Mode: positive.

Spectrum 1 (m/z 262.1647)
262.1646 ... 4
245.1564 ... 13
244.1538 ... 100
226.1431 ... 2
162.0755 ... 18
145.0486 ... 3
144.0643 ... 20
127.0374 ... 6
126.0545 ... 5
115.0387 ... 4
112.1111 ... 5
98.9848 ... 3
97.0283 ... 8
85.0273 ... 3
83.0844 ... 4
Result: Likely formula C12H23NO5 ([M+H]+, ion C12H24NO5+). Likely class: Organooxygen compounds. Confidence 0.99. tR 26 s.
Candidates for C12H23NO5 [M+H]+, with the chance of each: OC1COC(O)(CNC2CCCCC2)C(O)C1O (in silico) 4%; 3-(cyclohexylamino)-6-(hydroxymethyl)oxane-2,4,5-triol, OCC1OC(O)C(NC2CCCCC2)C(O)C1O 4%; OCC1OC(O)(CNC2CCCCC2)C(O)C1O (in silico) 3%; 2-(cyclohexylamino)-6-(hydroxymethyl)oxane-3,4,5-triol, OCC1OC(NC2CCCCC2)C(O)C(O)C1O 3%; 2-(cyclohexylamino)-2-(hydroxymethyl)oxane-3,4,5-triol, OCC1(NC2CCCCC2)OCC(O)C(O)C1O 3%; not listed 83%
Peak assignments: m/z 83.0844 C6H11+; m/z 97.0283 C5H5O2+; m/z 112.1111 C7H14N+; m/z 115.0387 C5H7O3+; m/z 126.0545 C6H8NO2+; m/z 144.0643 C6H10NO3+; m/z 162.0755 C6H12NO4+; m/z 244.1538 C12H22NO4+; m/z 262.1646 precursor

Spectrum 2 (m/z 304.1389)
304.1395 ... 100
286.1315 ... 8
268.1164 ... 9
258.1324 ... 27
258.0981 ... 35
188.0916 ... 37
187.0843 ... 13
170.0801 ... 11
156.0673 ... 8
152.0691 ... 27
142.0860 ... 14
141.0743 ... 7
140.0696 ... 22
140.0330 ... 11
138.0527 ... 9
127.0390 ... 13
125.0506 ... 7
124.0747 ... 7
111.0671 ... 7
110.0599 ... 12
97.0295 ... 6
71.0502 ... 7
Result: Likely formula C13H21NO7 ([M+H]+, ion C13H22NO7+). Confidence 0.94. tR 21 s.
Candidates for C13H21NO7 [M+H]+, with the chance of each: Mycosporine glutamicol, COC1=C(NC(CO)CCC(=O)O)CC(O)(CO)CC1=O 43%; COC1=C(NC(C(=O)O)C(C)CO)CC(O)(CO)CC1=O (in silico) 5%; not listed 52%
Peak assignments: m/z 110.0599 C6H8NO+; m/z 124.0747 C7H10NO+; m/z 127.0390 C6H7O3+; m/z 140.0330 C6H6NO3+; m/z 140.0696 C7H10NO2+; m/z 142.0860 C7H12NO2+; m/z 152.0691 C8H10NO2+; m/z 170.0801 C8H12NO3+; m/z 188.0916 C8H14NO4+; m/z 258.1324 C12H20NO5+; m/z 268.1164 C13H18NO5+; m/z 304.1395 precursor

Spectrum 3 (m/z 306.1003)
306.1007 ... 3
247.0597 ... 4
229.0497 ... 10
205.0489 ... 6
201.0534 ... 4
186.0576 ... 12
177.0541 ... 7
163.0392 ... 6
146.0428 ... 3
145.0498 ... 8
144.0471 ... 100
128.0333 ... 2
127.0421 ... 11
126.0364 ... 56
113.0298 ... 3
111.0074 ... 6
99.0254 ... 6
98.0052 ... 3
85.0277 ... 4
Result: Likely formula C12H19NO6S ([M+H]+, ion C12H20NO6S+). Confidence 0.94. tR 26 s.
Candidates for C12H19NO6S [M+H]+, with the chance of each: Cc1ncsc1CCOC1OC(CO)C(O)C(O)C1O (in silico) 20%; not listed 80%
Peak assignments: m/z 85.0277 C4H5O2+; m/z 99.0254 C5H7S+; m/z 111.0074 C5H3O3+; m/z 126.0364 C6H8NS+; m/z 144.0471 C6H10NOS+; m/z 163.0392 C9H7O3+; m/z 177.0541 C10H9O3+; m/z 186.0576 C8H12NO2S+; m/z 201.0534 C12H9O3+; m/z 205.0489 C11H9O4+; m/z 306.1007 precursor

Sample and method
Source given for the study: food metagenome
Mass spectrometer: maXis
Preparation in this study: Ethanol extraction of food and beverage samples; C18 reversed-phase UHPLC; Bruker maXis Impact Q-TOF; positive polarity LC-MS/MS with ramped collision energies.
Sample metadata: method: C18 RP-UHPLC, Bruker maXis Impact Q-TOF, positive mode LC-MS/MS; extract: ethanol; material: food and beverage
Dataset: Global Foodomics dataset 3500
Keywords: food
Accession: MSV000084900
